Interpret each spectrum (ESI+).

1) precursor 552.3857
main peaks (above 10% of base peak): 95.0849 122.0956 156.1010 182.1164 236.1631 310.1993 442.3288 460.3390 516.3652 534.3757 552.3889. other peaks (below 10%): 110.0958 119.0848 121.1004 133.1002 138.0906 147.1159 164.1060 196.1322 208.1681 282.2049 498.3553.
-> Tentative composition C31H54NO7+. Confidence 0.79. Eluted at 6.9 min.
Annotated peaks: m/z 95.0849 C7H11+; m/z 110.0958 C7H12N+; m/z 119.0848 C9H11+; m/z 121.1004 C9H13+; m/z 122.0956 C8H12N+; m/z 133.1002 C10H13+; m/z 138.0906 C8H12NO+; m/z 147.1159 C11H15+; m/z 156.1010 C8H14NO2+; m/z 164.1060 C10H14NO+; m/z 182.1164 C10H16NO2+; m/z 196.1322 C11H18NO2+; m/z 208.1681 C13H22NO+; m/z 236.1631 C14H22NO2+; m/z 282.2049 C16H28NO3+; m/z 310.1993 C17H28NO4+; m/z 442.3288 C28H44NO3+; m/z 460.3390 C28H46NO4+ loss of C3H8O3; m/z 498.3553 C31H48NO4+ loss of 3 H2O; m/z 516.3652 C31H50NO5+ loss of 2 H2O; m/z 534.3757 C31H52NO6+ loss of H2O; m/z 552.3889 precursor

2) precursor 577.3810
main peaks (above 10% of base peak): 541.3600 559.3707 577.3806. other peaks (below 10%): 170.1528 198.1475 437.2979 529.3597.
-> Tentative composition C32H53N2O7+. Confidence 0.55. Eluted at 7.0 min.
Annotated peaks: m/z 170.1528 C10H20NO+; m/z 198.1475 C11H20NO2+; m/z 437.2979 C24H41N2O5+; m/z 529.3597 C31H49N2O5+ loss of CH4O2; m/z 541.3600 C32H49N2O5+ loss of 2 H2O; m/z 559.3707 C32H51N2O6+ loss of H2O; m/z 577.3806 precursor

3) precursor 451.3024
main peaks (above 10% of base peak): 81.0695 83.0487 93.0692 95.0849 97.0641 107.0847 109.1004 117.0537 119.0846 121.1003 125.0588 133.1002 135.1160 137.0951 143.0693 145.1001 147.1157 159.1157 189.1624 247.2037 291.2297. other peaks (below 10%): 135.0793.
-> Ion formula C26H43O6+; adduct and structure open. Confidence 0.97. Eluted at 7.1 min.
Annotated peaks: m/z 81.0695 C6H9+; m/z 83.0487 C5H7O+; m/z 93.0692 C7H9+; m/z 95.0849 C7H11+; m/z 97.0641 C6H9O+; m/z 107.0847 C8H11+; m/z 109.1004 C8H13+; m/z 117.0537 C5H9O3+; m/z 119.0846 C9H11+; m/z 121.1003 C9H13+; m/z 125.0588 C7H9O2+; m/z 133.1002 C10H13+; m/z 135.0793 C9H11O+; m/z 135.1160 C10H15+; m/z 137.0951 C9H13O+; m/z 143.0693 C7H11O3+; m/z 145.1001 C11H13+; m/z 147.1157 C11H15+; m/z 159.1157 C12H15+; m/z 189.1624 C14H21+; m/z 247.2037 C17H27O+; m/z 291.2297 C19H31O2+

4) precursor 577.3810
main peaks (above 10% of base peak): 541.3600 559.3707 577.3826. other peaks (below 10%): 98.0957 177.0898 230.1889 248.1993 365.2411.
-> Likely formula C32H52N2O7 ([M+H]+, ion C32H53N2O7+). Confidence 0.82. Eluted at 6.9 min.
Annotated peaks: m/z 98.0957 C6H12N+; m/z 177.0898 C11H13O2+; m/z 230.1889 C16H24N+; m/z 248.1993 C16H26NO+; m/z 365.2411 C20H33N2O4+; m/z 541.3600 C32H49N2O5+ loss of 2 H2O; m/z 559.3707 C32H51N2O6+ loss of H2O; m/z 577.3826 precursor

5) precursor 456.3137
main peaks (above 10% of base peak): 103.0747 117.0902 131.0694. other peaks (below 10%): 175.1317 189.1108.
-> Likely formula C21H42O9 ([M+NH4]+, ion C21H46NO9+). Confidence 0.99. Eluted at 6.9 min.
Structure candidates for C21H42O9 [M+NH4]+, most likely first: CC(O)COC(C)COC(C)COC(C)COC(C)COC(C)COC(C)C(=O)O (in silico): 0.19; CC(O)COC(C)COC(C)COC(C)COC(C)COC(C)COCCC(=O)O: 0.08; other: 0.73
Annotated peaks: m/z 103.0747 C5H11O2+; m/z 117.0902 C6H13O2+; m/z 131.0694 C6H11O3+; m/z 175.1317 C9H19O3+; m/z 189.1108 C9H17O4+

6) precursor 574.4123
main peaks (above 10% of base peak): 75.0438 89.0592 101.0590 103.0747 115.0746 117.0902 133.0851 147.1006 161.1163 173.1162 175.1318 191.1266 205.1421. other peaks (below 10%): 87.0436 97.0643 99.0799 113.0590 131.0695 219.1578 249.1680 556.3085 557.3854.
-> Likely formula C27H56O11 ([M+NH4]+, ion C27H60NO11+). Confidence 0.97. Eluted at 6.9 min.
Annotated peaks: m/z 75.0438 C3H7O2+; m/z 87.0436 C4H7O2+; m/z 89.0592 C4H9O2+; m/z 97.0643 C6H9O+; m/z 99.0799 C6H11O+; m/z 101.0590 C5H9O2+; m/z 103.0747 C5H11O2+; m/z 113.0590 C6H9O2+; m/z 115.0746 C6H11O2+; m/z 117.0902 C6H13O2+; m/z 131.0695 C6H11O3+; m/z 133.0851 C6H13O3+; m/z 147.1006 C7H15O3+; m/z 161.1163 C8H17O3+; m/z 173.1162 C9H17O3+; m/z 175.1318 C9H19O3+; m/z 191.1266 C9H19O4+; m/z 205.1421 C10H21O4+; m/z 219.1578 C11H23O4+; m/z 249.1680 C12H25O5+; m/z 557.3854 C27H57O11+ loss of NH3

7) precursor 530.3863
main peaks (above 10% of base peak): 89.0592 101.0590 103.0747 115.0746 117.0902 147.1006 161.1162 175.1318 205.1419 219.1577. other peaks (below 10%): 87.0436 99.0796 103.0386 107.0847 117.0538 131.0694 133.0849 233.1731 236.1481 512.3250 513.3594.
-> Likely formula C25H52O10 ([M+NH4]+, ion C25H56NO10+). Confidence 0.96. Eluted at 6.9 min.
Annotated peaks: m/z 87.0436 C4H7O2+; m/z 89.0592 C4H9O2+; m/z 99.0796 C6H11O+; m/z 101.0590 C5H9O2+; m/z 103.0386 C4H7O3+; m/z 103.0747 C5H11O2+; m/z 107.0847 C8H11+; m/z 115.0746 C6H11O2+; m/z 117.0538 C5H9O3+; m/z 117.0902 C6H13O2+; m/z 131.0694 C6H11O3+; m/z 133.0849 C6H13O3+; m/z 147.1006 C7H15O3+; m/z 161.1162 C8H17O3+; m/z 175.1318 C9H19O3+; m/z 205.1419 C10H21O4+; m/z 219.1577 C11H23O4+; m/z 233.1731 C12H25O4+; m/z 236.1481 C10H22NO5+; m/z 513.3594 C25H53O10+ loss of NH3

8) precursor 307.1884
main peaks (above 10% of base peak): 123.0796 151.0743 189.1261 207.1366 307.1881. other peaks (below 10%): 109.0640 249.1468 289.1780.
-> Ion formula C18H27O4+; adduct and structure open. Confidence 0.97. Eluted at 6.9 min.
Annotated peaks: m/z 109.0640 C7H9O+; m/z 123.0796 C8H11O+; m/z 151.0743 C9H11O2+; m/z 189.1261 C13H17O+; m/z 207.1366 C13H19O2+; m/z 249.1468 C15H21O3+ loss of C3H6O; m/z 289.1780 C18H25O3+ loss of H2O; m/z 307.1881 precursor

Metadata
Source given for the study: environmental samples
Mass spectrometer: Q Exactive
Setting: BEAST 2018 mesocosm experiment
Bloom: 2
Material: sea spray aerosol
Time: time point B
Data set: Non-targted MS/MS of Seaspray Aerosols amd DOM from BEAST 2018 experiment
